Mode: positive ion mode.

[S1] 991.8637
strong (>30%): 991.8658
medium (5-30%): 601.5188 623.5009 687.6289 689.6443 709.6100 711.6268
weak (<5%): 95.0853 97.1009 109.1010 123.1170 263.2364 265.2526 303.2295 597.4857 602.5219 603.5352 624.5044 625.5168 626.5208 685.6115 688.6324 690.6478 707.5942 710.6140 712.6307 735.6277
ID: Ion C63H116NaO6+, likely [M+Na]+ of C63H116O6; structure open. Class: Glycerolipids. Elutes at 1799 s.

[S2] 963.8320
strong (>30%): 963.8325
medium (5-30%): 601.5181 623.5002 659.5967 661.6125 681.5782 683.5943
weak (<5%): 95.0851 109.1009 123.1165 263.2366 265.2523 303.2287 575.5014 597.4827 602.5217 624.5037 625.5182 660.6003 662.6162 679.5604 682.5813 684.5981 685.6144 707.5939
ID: Peaks explained: 623.5002 C39H68NaO4+, 95.0851 C7H11+. Ion formula probably C61H112NaO6+. Elutes at 1758 s.

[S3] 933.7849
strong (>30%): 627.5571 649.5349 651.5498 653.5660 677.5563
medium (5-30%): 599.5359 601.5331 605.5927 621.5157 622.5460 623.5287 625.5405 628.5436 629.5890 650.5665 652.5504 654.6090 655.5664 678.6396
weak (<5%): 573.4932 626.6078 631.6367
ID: Ion formula probably C59H106NaO6+. Elutes at 1700 s.

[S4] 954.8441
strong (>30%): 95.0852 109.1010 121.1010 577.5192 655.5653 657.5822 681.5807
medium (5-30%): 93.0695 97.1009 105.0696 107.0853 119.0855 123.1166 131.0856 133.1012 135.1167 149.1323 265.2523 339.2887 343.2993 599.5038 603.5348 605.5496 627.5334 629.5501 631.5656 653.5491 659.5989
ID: Fragment formulas: 681.5807 C45H77O4+, 655.5653 C43H75O4+, 577.5192 C37H69O4+, 95.0852 C7H11+. [M+NH4]+ of TG 58:5, C61H108O6 (rule-based lipid annotation). Elutes at 1698 s.

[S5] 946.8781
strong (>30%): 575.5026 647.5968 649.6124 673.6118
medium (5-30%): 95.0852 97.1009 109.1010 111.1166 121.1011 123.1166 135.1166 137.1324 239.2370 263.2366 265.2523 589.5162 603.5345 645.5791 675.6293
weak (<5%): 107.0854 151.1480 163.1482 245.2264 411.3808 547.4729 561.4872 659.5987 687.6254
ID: Lipid: TG 57:2 (C60H112O6, [M+NH4]+). Elutes at 1782 s.

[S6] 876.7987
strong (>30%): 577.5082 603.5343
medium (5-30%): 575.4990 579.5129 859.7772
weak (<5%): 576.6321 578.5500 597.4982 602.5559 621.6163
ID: Composition C55H106NO6+; not identified further. Class: Glycerolipids. Elutes at 1789 s.

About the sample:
Species: Homo sapiens
Acquired on: LTQ Velos ETD
Study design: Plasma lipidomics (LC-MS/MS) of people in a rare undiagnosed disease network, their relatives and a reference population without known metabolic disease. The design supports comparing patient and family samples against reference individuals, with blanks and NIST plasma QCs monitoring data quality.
Method: LC-MS/MS lipidomics positive mode
Material: blood plasma
Clinical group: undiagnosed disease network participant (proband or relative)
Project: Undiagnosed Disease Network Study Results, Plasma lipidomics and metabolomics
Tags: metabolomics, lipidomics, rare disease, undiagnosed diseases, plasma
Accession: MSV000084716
